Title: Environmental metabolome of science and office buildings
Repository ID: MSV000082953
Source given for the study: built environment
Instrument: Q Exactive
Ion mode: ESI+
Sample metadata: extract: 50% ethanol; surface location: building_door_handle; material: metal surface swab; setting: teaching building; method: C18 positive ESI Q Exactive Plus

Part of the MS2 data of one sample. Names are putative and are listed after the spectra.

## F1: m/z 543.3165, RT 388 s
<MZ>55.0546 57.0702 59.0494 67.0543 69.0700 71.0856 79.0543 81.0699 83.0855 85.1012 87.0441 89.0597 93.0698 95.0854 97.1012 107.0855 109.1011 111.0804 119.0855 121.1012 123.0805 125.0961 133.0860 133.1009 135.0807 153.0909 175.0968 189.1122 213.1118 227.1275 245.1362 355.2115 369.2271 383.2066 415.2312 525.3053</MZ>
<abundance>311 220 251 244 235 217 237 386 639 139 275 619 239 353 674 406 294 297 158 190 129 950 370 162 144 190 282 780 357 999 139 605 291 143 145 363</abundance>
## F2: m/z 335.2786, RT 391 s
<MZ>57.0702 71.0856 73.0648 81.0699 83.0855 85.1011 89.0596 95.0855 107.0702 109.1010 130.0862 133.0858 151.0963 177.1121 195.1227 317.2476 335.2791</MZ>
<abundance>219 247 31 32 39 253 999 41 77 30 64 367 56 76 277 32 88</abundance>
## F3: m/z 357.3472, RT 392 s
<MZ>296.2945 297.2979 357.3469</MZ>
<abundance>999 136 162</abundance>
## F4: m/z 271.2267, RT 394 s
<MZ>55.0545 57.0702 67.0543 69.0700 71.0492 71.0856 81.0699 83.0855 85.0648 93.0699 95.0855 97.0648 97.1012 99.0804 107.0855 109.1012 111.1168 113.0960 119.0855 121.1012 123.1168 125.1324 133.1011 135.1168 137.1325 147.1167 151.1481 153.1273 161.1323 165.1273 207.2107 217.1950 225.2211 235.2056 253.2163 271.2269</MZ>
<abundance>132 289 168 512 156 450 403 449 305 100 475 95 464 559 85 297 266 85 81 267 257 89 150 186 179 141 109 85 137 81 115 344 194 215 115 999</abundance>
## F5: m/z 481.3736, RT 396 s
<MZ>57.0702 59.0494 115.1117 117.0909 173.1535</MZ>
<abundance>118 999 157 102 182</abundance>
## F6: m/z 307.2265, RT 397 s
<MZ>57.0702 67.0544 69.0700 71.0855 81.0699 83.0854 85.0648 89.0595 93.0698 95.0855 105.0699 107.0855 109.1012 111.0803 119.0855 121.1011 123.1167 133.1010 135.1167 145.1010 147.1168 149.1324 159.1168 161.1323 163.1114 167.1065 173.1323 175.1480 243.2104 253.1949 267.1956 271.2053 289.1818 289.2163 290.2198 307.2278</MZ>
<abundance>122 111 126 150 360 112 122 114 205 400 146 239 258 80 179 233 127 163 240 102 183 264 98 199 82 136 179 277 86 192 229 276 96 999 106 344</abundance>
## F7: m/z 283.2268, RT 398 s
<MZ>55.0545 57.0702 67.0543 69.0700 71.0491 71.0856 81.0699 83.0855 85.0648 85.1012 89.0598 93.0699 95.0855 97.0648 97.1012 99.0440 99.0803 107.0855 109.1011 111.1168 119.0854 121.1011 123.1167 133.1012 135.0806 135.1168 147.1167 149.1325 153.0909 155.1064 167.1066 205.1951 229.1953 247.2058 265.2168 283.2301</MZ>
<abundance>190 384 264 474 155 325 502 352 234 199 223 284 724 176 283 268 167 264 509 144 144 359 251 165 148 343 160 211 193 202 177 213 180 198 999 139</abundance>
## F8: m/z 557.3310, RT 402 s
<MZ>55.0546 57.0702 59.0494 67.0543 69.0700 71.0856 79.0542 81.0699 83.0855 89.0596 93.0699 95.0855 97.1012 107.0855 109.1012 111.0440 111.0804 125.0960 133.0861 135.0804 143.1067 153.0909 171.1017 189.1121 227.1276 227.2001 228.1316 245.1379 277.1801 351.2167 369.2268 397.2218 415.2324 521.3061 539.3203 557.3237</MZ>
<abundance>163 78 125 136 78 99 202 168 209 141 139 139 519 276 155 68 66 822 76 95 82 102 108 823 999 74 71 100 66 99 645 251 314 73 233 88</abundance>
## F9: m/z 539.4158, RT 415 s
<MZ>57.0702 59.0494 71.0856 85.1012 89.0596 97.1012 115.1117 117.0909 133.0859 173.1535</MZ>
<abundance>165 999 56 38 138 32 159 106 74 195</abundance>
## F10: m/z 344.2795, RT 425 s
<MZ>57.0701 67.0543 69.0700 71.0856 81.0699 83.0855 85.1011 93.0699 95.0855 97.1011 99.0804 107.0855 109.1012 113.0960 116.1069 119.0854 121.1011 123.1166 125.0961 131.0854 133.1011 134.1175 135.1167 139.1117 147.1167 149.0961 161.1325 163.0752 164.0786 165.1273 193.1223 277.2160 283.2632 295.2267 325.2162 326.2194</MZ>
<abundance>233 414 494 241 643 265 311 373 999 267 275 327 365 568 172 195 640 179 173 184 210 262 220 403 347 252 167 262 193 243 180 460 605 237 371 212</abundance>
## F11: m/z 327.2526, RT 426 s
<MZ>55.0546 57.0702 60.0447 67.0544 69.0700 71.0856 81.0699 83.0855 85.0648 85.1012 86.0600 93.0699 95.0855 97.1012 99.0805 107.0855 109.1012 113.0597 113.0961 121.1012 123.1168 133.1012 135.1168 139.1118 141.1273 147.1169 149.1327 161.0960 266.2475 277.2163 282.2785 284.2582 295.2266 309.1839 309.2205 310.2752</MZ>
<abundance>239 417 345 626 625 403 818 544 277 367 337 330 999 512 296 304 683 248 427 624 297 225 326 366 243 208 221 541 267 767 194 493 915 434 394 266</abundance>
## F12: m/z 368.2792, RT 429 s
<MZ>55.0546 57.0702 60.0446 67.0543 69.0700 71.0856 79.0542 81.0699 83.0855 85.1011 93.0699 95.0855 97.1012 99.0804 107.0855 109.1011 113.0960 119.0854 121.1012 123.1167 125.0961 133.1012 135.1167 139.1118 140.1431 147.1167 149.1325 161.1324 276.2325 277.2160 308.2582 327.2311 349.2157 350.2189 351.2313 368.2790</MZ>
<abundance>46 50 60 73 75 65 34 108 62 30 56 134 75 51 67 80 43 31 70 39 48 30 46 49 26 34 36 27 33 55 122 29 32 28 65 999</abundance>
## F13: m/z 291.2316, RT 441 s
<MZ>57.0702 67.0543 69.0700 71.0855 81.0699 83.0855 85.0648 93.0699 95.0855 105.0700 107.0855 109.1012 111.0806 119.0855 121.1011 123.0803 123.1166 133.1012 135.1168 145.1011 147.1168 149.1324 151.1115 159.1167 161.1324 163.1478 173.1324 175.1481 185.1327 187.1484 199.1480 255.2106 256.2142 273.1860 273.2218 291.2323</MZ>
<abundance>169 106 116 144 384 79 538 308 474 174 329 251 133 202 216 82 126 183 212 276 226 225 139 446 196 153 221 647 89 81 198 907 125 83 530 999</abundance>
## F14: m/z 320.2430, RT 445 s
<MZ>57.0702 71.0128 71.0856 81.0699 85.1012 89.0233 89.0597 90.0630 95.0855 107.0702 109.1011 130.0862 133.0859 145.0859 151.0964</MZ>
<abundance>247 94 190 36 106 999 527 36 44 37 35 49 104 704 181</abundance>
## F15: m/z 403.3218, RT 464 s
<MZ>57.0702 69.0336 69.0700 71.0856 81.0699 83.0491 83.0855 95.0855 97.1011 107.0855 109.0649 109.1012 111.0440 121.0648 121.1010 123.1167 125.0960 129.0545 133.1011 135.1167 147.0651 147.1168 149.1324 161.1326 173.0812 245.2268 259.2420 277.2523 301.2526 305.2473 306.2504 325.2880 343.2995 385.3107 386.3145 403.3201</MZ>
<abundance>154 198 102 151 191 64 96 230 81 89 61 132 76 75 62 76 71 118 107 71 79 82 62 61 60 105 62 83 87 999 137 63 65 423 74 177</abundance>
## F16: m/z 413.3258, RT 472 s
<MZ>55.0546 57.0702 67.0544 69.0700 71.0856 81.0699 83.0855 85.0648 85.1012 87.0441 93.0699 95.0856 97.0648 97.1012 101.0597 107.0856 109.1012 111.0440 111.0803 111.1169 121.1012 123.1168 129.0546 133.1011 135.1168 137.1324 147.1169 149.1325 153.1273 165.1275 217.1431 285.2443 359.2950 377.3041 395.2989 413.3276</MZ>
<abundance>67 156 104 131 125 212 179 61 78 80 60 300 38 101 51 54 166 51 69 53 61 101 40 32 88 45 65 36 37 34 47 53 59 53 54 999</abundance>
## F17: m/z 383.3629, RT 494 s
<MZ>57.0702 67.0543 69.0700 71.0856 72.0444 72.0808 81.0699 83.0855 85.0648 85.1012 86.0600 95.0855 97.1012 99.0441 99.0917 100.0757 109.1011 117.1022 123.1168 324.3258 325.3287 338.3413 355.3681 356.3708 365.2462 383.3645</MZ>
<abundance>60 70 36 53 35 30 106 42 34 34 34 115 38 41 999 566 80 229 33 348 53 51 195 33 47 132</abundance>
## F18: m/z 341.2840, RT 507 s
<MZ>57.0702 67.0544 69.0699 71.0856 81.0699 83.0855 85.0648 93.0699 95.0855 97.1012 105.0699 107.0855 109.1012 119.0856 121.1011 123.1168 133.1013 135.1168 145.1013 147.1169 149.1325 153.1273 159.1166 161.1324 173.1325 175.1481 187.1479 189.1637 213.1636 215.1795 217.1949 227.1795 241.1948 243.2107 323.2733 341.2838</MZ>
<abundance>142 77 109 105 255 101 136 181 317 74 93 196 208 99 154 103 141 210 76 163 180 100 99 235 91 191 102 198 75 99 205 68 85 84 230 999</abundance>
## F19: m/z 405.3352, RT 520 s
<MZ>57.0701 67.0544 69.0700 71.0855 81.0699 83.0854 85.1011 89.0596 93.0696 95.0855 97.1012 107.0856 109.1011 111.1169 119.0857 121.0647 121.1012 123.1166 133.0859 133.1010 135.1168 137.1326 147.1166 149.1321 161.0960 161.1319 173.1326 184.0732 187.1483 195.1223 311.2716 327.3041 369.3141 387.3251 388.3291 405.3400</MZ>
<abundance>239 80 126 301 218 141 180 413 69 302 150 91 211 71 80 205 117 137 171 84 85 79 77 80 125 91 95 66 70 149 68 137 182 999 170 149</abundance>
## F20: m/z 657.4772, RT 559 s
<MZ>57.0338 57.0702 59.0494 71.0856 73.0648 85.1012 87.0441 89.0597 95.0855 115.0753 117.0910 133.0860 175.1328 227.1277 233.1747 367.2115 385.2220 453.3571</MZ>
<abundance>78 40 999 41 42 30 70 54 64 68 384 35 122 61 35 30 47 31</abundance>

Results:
F1 (543.3165): Level 4: C28H47O10+.
Peak assignments: m/z 525.3053 C28H45O9+ loss of H2O; m/z 415.2312 C21H35O8+; m/z 383.2066 C20H31O7+; m/z 369.2271 C20H33O6+; m/z 355.2115 C19H31O6+; m/z 227.1275 C12H19O4+; m/z 213.1118 C11H17O4+; m/z 189.1122 C9H17O4+; m/z 175.0968 C8H15O4+; m/z 153.0909 C9H13O2+; m/z 135.0807 C9H11O+; m/z 133.1009 C10H13+; m/z 133.0860 C6H13O3+; m/z 125.0961 C8H13O+; m/z 123.0805 C8H11O+; m/z 121.1012 C9H13+; m/z 119.0855 C9H11+; m/z 111.0804 C7H11O+; m/z 109.1011 C8H13+; m/z 107.0855 C8H11+; m/z 97.1012 C7H13+; m/z 95.0854 C7H11+; m/z 93.0698 C7H9+; m/z 89.0597 C4H9O2+; m/z 87.0441 C4H7O2+; m/z 85.1012 C6H13+; m/z 83.0855 C6H11+; m/z 81.0699 C6H9+; m/z 79.0543 C6H7+; m/z 71.0856 C5H11+; m/z 69.0700 C5H9+; m/z 67.0543 C5H7+; m/z 59.0494 C3H7O+; m/z 57.0702 C4H9+; m/z 55.0546 C4H7+
F2 (335.2786): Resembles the [M+H]+ spectrum of 3,6,9,12-Tetraoxatetracosan-1-ol (CCCCCCCCCCCCOCCOCCOCCOCCO, m/z 363.3105); the precursor differs by -C2H4. So [M+H]+ of C18H38O5. Likely change: C2H4 fewer (chain two carbons shorter). The link is tentative.
Peak assignments: m/z 335.2791 C18H39O5+ precursor; m/z 195.1227 C8H19O5+; m/z 151.0963 C6H15O4+; m/z 107.0702 C4H11O3+; m/z 85.1011 C6H13+; m/z 83.0855 C6H11+; m/z 73.0648 C4H9O+; m/z 71.0856 C5H11+; m/z 57.0702 C4H9+
F3 (357.3472): Likely formula C21H44N2O2 ([M+H]+, ion C21H45N2O2+). Class: Fatty Acyls.
Chance of each structure for C21H44N2O2 [M+H]+: 3-(hexadecanoylamino)-N,N-dimethylpropan-1-amine oxide, CCCCCCCCCCCCCCCC(=O)NCCC[N+](C)(C)[O-]: 0.51; other: 0.49
Peak assignments: m/z 357.3469 C21H45N2O2+ precursor; m/z 296.2945 C19H38NO+ loss of C2H7NO
F4 (271.2267): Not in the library, but it fragments like FA 14:1 offset by +44.0262 = +C2H4O. Likely C16H30O3, observed as [M+H]+. Treat the relationship as a lead only.
Peak assignments: m/z 271.2269 C16H31O3+ precursor; m/z 253.2163 C16H29O2+ loss of H2O; m/z 235.2056 C16H27O+ loss of 2 H2O; m/z 153.1273 C10H17O+; m/z 137.1325 C10H17+; m/z 135.1168 C10H15+; m/z 123.1168 C9H15+; m/z 121.1012 C9H13+; m/z 113.0960 C7H13O+; m/z 111.1168 C8H15+; m/z 109.1012 C8H13+; m/z 107.0855 C8H11+; m/z 99.0804 C6H11O+; m/z 97.1012 C7H13+; m/z 97.0648 C6H9O+; m/z 95.0855 C7H11+; m/z 93.0699 C7H9+; m/z 85.0648 C5H9O+; m/z 83.0855 C6H11+; m/z 81.0699 C6H9+; m/z 71.0856 C5H11+; m/z 71.0492 C4H7O+; m/z 69.0700 C5H9+; m/z 67.0543 C5H7+; m/z 57.0702 C4H9+; m/z 55.0545 C4H7+
F5 (481.3736): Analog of PPG (8) (CC(O)COC(C)COC(C)COC(C)COC(C)COC(C)COC(C)COC(C)CO); mass difference -1.9793, +CH2 -O. Ion C25H53O8+, neutral C25H52O8. The link is tentative.
Peak assignments: m/z 173.1535 C10H21O2+; m/z 117.0909 C6H13O2+; m/z 115.1117 C7H15O+; m/z 59.0494 C3H7O+; m/z 57.0702 C4H9+
F6 (307.2265): The ion is C19H31O3+. Confidence 1.00.
Peak assignments: m/z 307.2278 C19H31O3+ precursor; m/z 289.2163 C19H29O2+ loss of H2O; m/z 271.2053 C19H27O+ loss of 2 H2O; m/z 267.1956 C16H27O3+ loss of C3H4; m/z 253.1949 C19H25+ loss of 3 H2O; m/z 243.2104 C18H27+ loss of CH2O2 + H2O; m/z 175.1480 C13H19+; m/z 173.1323 C13H17+; m/z 167.1065 C10H15O2+; m/z 163.1114 C11H15O+; m/z 161.1323 C12H17+; m/z 159.1168 C12H15+; m/z 149.1324 C11H17+; m/z 147.1168 C11H15+; m/z 145.1010 C11H13+; m/z 135.1167 C10H15+; m/z 133.1010 C10H13+; m/z 123.1167 C9H15+; m/z 121.1011 C9H13+; m/z 119.0855 C9H11+; m/z 111.0803 C7H11O+; m/z 109.1012 C8H13+; m/z 107.0855 C8H11+; m/z 105.0699 C8H9+; m/z 95.0855 C7H11+; m/z 93.0698 C7H9+; m/z 85.0648 C5H9O+; m/z 83.0854 C6H11+; m/z 81.0699 C6H9+; m/z 71.0855 C5H11+; m/z 69.0700 C5H9+; m/z 67.0544 C5H7+; m/z 57.0702 C4H9+
F7 (283.2268): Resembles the [M+H]+ spectrum of FA 16:1 (m/z 255.2319); the precursor differs by +CO. So [M+H]+ of C17H30O3. Treat the relationship as a lead only.
Peak assignments: m/z 265.2168 C17H29O2+ loss of H2O; m/z 247.2058 C17H27O+ loss of 2 H2O; m/z 167.1066 C10H15O2+; m/z 155.1064 C9H15O2+; m/z 153.0909 C9H13O2+; m/z 149.1325 C11H17+; m/z 135.1168 C10H15+; m/z 135.0806 C9H11O+; m/z 123.1167 C9H15+; m/z 121.1011 C9H13+; m/z 111.1168 C8H15+; m/z 109.1011 C8H13+; m/z 107.0855 C8H11+; m/z 99.0803 C6H11O+; m/z 99.0440 C5H7O2+; m/z 97.1012 C7H13+; m/z 97.0648 C6H9O+; m/z 95.0855 C7H11+; m/z 93.0699 C7H9+; m/z 85.1012 C6H13+; m/z 85.0648 C5H9O+; m/z 83.0855 C6H11+; m/z 81.0699 C6H9+; m/z 71.0856 C5H11+; m/z 71.0491 C4H7O+; m/z 69.0700 C5H9+; m/z 67.0543 C5H7+; m/z 57.0702 C4H9+; m/z 55.0545 C4H7+
F8 (557.3310): The ion is C29H49O10+.
Peak assignments: m/z 539.3203 C29H47O9+ loss of H2O; m/z 415.2324 C21H35O8+; m/z 397.2218 C21H33O7+; m/z 369.2268 C20H33O6+; m/z 351.2167 C20H31O5+; m/z 277.1801 C17H25O3+; m/z 245.1379 C12H21O5+; m/z 227.2001 C14H27O2+; m/z 227.1276 C12H19O4+; m/z 189.1121 C9H17O4+; m/z 171.1017 C9H15O3+; m/z 153.0909 C9H13O2+; m/z 143.1067 C8H15O2+; m/z 135.0804 C9H11O+; m/z 133.0861 C6H13O3+; m/z 125.0960 C8H13O+; m/z 111.0804 C7H11O+; m/z 111.0440 C6H7O2+; m/z 109.1012 C8H13+; m/z 107.0855 C8H11+; m/z 97.1012 C7H13+; m/z 95.0855 C7H11+; m/z 93.0699 C7H9+; m/z 89.0596 C4H9O2+; m/z 83.0855 C6H11+; m/z 81.0699 C6H9+; m/z 79.0542 C6H7+; m/z 71.0856 C5H11+; m/z 69.0700 C5H9+; m/z 67.0543 C5H7+; m/z 59.0494 C3H7O+; m/z 57.0702 C4H9+; m/z 55.0546 C4H7+
F9 (539.4158): The ion is C28H59O9+. Class: Organooxygen compounds.
Peak assignments: m/z 173.1535 C10H21O2+; m/z 133.0859 C6H13O3+; m/z 117.0909 C6H13O2+; m/z 115.1117 C7H15O+; m/z 89.0596 C4H9O2+; m/z 71.0856 C5H11+; m/z 59.0494 C3H7O+; m/z 57.0702 C4H9+
F10 (344.2795): The ion is C19H38NO4+. Confidence 1.00.
Peak assignments: m/z 295.2267 C18H31O3+ loss of CH7NO; m/z 283.2632 C18H35O2+ loss of CH3NO2; m/z 277.2160 C18H29O2+ loss of CH9NO2; m/z 165.1273 C11H17O+; m/z 163.0752 C10H11O2+; m/z 161.1325 C12H17+; m/z 149.0961 C10H13O+; m/z 147.1167 C11H15+; m/z 139.1117 C9H15O+; m/z 135.1167 C10H15+; m/z 133.1011 C10H13+; m/z 131.0854 C10H11+; m/z 125.0961 C8H13O+; m/z 123.1166 C9H15+; m/z 121.1011 C9H13+; m/z 119.0854 C9H11+; m/z 113.0960 C7H13O+; m/z 109.1012 C8H13+; m/z 107.0855 C8H11+; m/z 99.0804 C6H11O+; m/z 97.1011 C7H13+; m/z 95.0855 C7H11+; m/z 93.0699 C7H9+; m/z 85.1011 C6H13+; m/z 83.0855 C6H11+; m/z 81.0699 C6H9+; m/z 71.0856 C5H11+; m/z 69.0700 C5H9+; m/z 67.0543 C5H7+; m/z 57.0701 C4H9+
F11 (327.2526): The ion is C19H35O4+. Confidence 0.99.
Peak assignments: m/z 295.2266 C18H31O3+ loss of CH4O; m/z 277.2163 C18H29O2+ loss of CH6O2; m/z 161.0960 C11H13O+; m/z 149.1327 C11H17+; m/z 147.1169 C11H15+; m/z 141.1273 C9H17O+; m/z 139.1118 C9H15O+; m/z 135.1168 C10H15+; m/z 133.1012 C10H13+; m/z 123.1168 C9H15+; m/z 121.1012 C9H13+; m/z 113.0961 C7H13O+; m/z 113.0597 C6H9O2+; m/z 109.1012 C8H13+; m/z 107.0855 C8H11+; m/z 99.0805 C6H11O+; m/z 97.1012 C7H13+; m/z 95.0855 C7H11+; m/z 93.0699 C7H9+; m/z 85.1012 C6H13+; m/z 85.0648 C5H9O+; m/z 83.0855 C6H11+; m/z 81.0699 C6H9+; m/z 71.0856 C5H11+; m/z 69.0700 C5H9+; m/z 67.0544 C5H7+; m/z 57.0702 C4H9+; m/z 55.0546 C4H7+
F12 (368.2792): The ion is C21H38NO4+.
Peak assignments: m/z 368.2790 C21H38NO4+ precursor; m/z 308.2582 C19H34NO2+ loss of C2H4O2; m/z 277.2160 C18H29O2+ loss of C3H9NO2; m/z 276.2325 C18H30NO+ loss of C3H8O3; m/z 161.1324 C12H17+; m/z 149.1325 C11H17+; m/z 147.1167 C11H15+; m/z 140.1431 C9H18N+; m/z 139.1118 C9H15O+; m/z 135.1167 C10H15+; m/z 133.1012 C10H13+; m/z 125.0961 C8H13O+; m/z 123.1167 C9H15+; m/z 121.1012 C9H13+; m/z 119.0854 C9H11+; m/z 113.0960 C7H13O+; m/z 109.1011 C8H13+; m/z 107.0855 C8H11+; m/z 99.0804 C6H11O+; m/z 97.1012 C7H13+; m/z 95.0855 C7H11+; m/z 93.0699 C7H9+; m/z 85.1011 C6H13+; m/z 83.0855 C6H11+; m/z 81.0699 C6H9+; m/z 79.0542 C6H7+; m/z 71.0856 C5H11+; m/z 69.0700 C5H9+; m/z 67.0543 C5H7+; m/z 60.0446 C2H6NO+; m/z 57.0702 C4H9+; m/z 55.0546 C4H7+
F13 (291.2316): Likely formula C19H30O2 ([M+H]+, ion C19H31O2+).
Chance of each structure for C19H30O2 [M+H]+: androst-5-en-3beta,17beta-diol, CC12CCC(O)CC1=CCC1C2CCC2(C)C(O)CCC12: 0.29; Cetadiol, CC12CCC3C(CC=C4CC(O)CCC43C)C1CC(O)C2: 0.03; other: 0.68
Peak assignments: m/z 291.2323 C19H31O2+ precursor; m/z 273.2218 C19H29O+ loss of H2O; m/z 255.2106 C19H27+ loss of 2 H2O; m/z 187.1484 C14H19+; m/z 175.1481 C13H19+; m/z 173.1324 C13H17+; m/z 163.1478 C12H19+; m/z 161.1324 C12H17+; m/z 159.1167 C12H15+; m/z 151.1115 C10H15O+; m/z 149.1324 C11H17+; m/z 147.1168 C11H15+; m/z 145.1011 C11H13+; m/z 135.1168 C10H15+; m/z 133.1012 C10H13+; m/z 123.1166 C9H15+; m/z 123.0803 C8H11O+; m/z 121.1011 C9H13+; m/z 119.0855 C9H11+; m/z 111.0806 C7H11O+; m/z 109.1012 C8H13+; m/z 107.0855 C8H11+; m/z 105.0700 C8H9+; m/z 95.0855 C7H11+; m/z 93.0699 C7H9+; m/z 85.0648 C5H9O+; m/z 83.0855 C6H11+; m/z 81.0699 C6H9+; m/z 71.0855 C5H11+; m/z 69.0700 C5H9+; m/z 67.0543 C5H7+; m/z 57.0702 C4H9+
F14 (320.2430): Likely formula C16H30O5 ([M+NH4]+, ion C16H34NO5+). Confidence 0.91.
Chance of each structure for C16H30O5 [M+NH4]+: dibutyl 2-butoxybutanedioate, CCCCOC(=O)CC(OCCCC)C(=O)OCCCC: 0.54; bis(2-methylpropyl) 2-(2-methylpropoxy)butanedioate, CC(C)COC(=O)CC(OCC(C)C)C(=O)OCC(C)C: 0.15; bis(2-methylpropyl) 2-butoxybutanedioate, CCCCOC(CC(=O)OCC(C)C)C(=O)OCC(C)C: 0.04; other: 0.27
Peak assignments: m/z 151.0964 C6H15O4+; m/z 145.0859 C7H13O3+; m/z 133.0859 C6H13O3+; m/z 95.0855 C7H11+; m/z 89.0597 C4H9O2+; m/z 89.0233 C3H5O3+; m/z 85.1012 C6H13+; m/z 71.0856 C5H11+; m/z 71.0128 C3H3O2+; m/z 57.0702 C4H9+
F15 (403.3218): The ion is C26H43O3+. Confidence 0.99.
Peak assignments: m/z 403.3201 C26H43O3+ precursor; m/z 385.3107 C26H41O2+ loss of H2O; m/z 343.2995 C24H39O+ loss of C2H4O2; m/z 325.2880 C24H37+ loss of C2H6O3; m/z 305.2473 C20H33O2+ loss of C6H10O; m/z 301.2526 C21H33O+; m/z 277.2523 C19H33O+; m/z 259.2420 C19H31+; m/z 245.2268 C18H29+; m/z 161.1326 C12H17+; m/z 149.1324 C11H17+; m/z 147.1168 C11H15+; m/z 135.1167 C10H15+; m/z 133.1011 C10H13+; m/z 129.0545 C6H9O3+; m/z 125.0960 C8H13O+; m/z 123.1167 C9H15+; m/z 121.1010 C9H13+; m/z 121.0648 C8H9O+; m/z 111.0440 C6H7O2+; m/z 109.1012 C8H13+; m/z 109.0649 C7H9O+; m/z 107.0855 C8H11+; m/z 97.1011 C7H13+; m/z 95.0855 C7H11+; m/z 83.0855 C6H11+; m/z 83.0491 C5H7O+; m/z 81.0699 C6H9+; m/z 71.0856 C5H11+; m/z 69.0700 C5H9+; m/z 69.0336 C4H5O+; m/z 57.0702 C4H9+
F16 (413.3258): Ion C24H45O5+; neutral C24H44O5, RDBE 3; structure open.
Peak assignments: m/z 413.3276 C24H45O5+ precursor; m/z 377.3041 C24H41O3+ loss of 2 H2O; m/z 359.2950 C24H39O2+ loss of 3 H2O; m/z 217.1431 C11H21O4+; m/z 165.1275 C11H17O+; m/z 153.1273 C10H17O+; m/z 149.1325 C11H17+; m/z 147.1169 C11H15+; m/z 137.1324 C10H17+; m/z 135.1168 C10H15+; m/z 133.1011 C10H13+; m/z 129.0546 C6H9O3+; m/z 123.1168 C9H15+; m/z 121.1012 C9H13+; m/z 111.1169 C8H15+; m/z 111.0803 C7H11O+; m/z 111.0440 C6H7O2+; m/z 109.1012 C8H13+; m/z 107.0856 C8H11+; m/z 101.0597 C5H9O2+; m/z 97.1012 C7H13+; m/z 97.0648 C6H9O+; m/z 95.0856 C7H11+; m/z 93.0699 C7H9+; m/z 87.0441 C4H7O2+; m/z 85.1012 C6H13+; m/z 85.0648 C5H9O+; m/z 83.0855 C6H11+; m/z 81.0699 C6H9+; m/z 71.0856 C5H11+; m/z 69.0700 C5H9+; m/z 67.0544 C5H7+; m/z 57.0702 C4H9+; m/z 55.0546 C4H7+
F17 (383.3629): Likely formula C23H46N2O2 ([M+H]+, ion C23H47N2O2+). Confidence 0.94.
Peak assignments: m/z 383.3645 C23H47N2O2+ precursor; m/z 355.3681 C22H47N2O+ loss of CO; m/z 338.3413 C22H44NO+ loss of CH3NO; m/z 324.3258 C21H42NO+ loss of C2H5NO; m/z 117.1022 C5H13N2O+; m/z 109.1011 C8H13+; m/z 100.0757 C5H10NO+; m/z 99.0917 C5H11N2+; m/z 99.0441 C5H7O2+; m/z 95.0855 C7H11+; m/z 83.0855 C6H11+; m/z 81.0699 C6H9+; m/z 71.0856 C5H11+; m/z 67.0543 C5H7+; m/z 57.0702 C4H9+
F18 (341.2840): The ion is C24H37O+.
Peak assignments: m/z 341.2838 C24H37O+ precursor; m/z 323.2733 C24H35+ loss of H2O; m/z 243.2107 C18H27+ loss of C6H10O; m/z 241.1948 C18H25+; m/z 227.1795 C17H23+; m/z 217.1949 C16H25+; m/z 215.1795 C16H23+; m/z 213.1636 C16H21+; m/z 189.1637 C14H21+; m/z 187.1479 C14H19+; m/z 175.1481 C13H19+; m/z 173.1325 C13H17+; m/z 161.1324 C12H17+; m/z 159.1166 C12H15+; m/z 153.1273 C10H17O+; m/z 149.1325 C11H17+; m/z 147.1169 C11H15+; m/z 145.1013 C11H13+; m/z 135.1168 C10H15+; m/z 133.1013 C10H13+; m/z 123.1168 C9H15+; m/z 121.1011 C9H13+; m/z 119.0856 C9H11+; m/z 109.1012 C8H13+; m/z 107.0855 C8H11+; m/z 105.0699 C8H9+; m/z 97.1012 C7H13+; m/z 95.0855 C7H11+; m/z 93.0699 C7H9+; m/z 85.0648 C5H9O+; m/z 83.0855 C6H11+; m/z 81.0699 C6H9+; m/z 71.0856 C5H11+; m/z 69.0699 C5H9+; m/z 67.0544 C5H7+; m/z 57.0702 C4H9+
F19 (405.3352): The ion is C26H45O3+.
Peak assignments: m/z 405.3400 C26H45O3+ precursor; m/z 387.3251 C26H43O2+ loss of H2O; m/z 369.3141 C26H41O+ loss of 2 H2O; m/z 327.3041 C24H39+ loss of C2H6O3; m/z 187.1483 C14H19+; m/z 173.1326 C13H17+; m/z 161.1319 C12H17+; m/z 161.0960 C11H13O+; m/z 149.1321 C11H17+; m/z 147.1166 C11H15+; m/z 137.1326 C10H17+; m/z 135.1168 C10H15+; m/z 133.1010 C10H13+; m/z 123.1166 C9H15+; m/z 121.1012 C9H13+; m/z 121.0647 C8H9O+; m/z 119.0857 C9H11+; m/z 111.1169 C8H15+; m/z 109.1011 C8H13+; m/z 107.0856 C8H11+; m/z 97.1012 C7H13+; m/z 95.0855 C7H11+; m/z 93.0696 C7H9+; m/z 85.1011 C6H13+; m/z 83.0854 C6H11+; m/z 81.0699 C6H9+; m/z 71.0855 C5H11+; m/z 69.0700 C5H9+; m/z 67.0544 C5H7+; m/z 57.0701 C4H9+
F20 (657.4772): [M+H]+ of C33H68O12: PPG (11), CC(O)COC(C)COC(C)COC(C)COC(C)COC(C)COC(C)COC(C)COC(C)COC(C)COC(C)CO, or an isomer much like it. Class: Organooxygen compounds. Confidence 0.92.
Chance of each structure for C33H68O12 [M+H]+: PPG (11), CC(O)COC(C)COC(C)COC(C)COC(C)COC(C)COC(C)COC(C)COC(C)COC(C)COC(C)CO: 0.44; other: 0.56
Peak assignments: m/z 227.1277 C12H19O4+; m/z 175.1328 C9H19O3+; m/z 117.0910 C6H13O2+; m/z 115.0753 C6H11O2+; m/z 95.0855 C7H11+; m/z 89.0597 C4H9O2+; m/z 87.0441 C4H7O2+; m/z 73.0648 C4H9O+; m/z 71.0856 C5H11+; m/z 59.0494 C3H7O+; m/z 57.0702 C4H9+; m/z 57.0338 C3H5O+
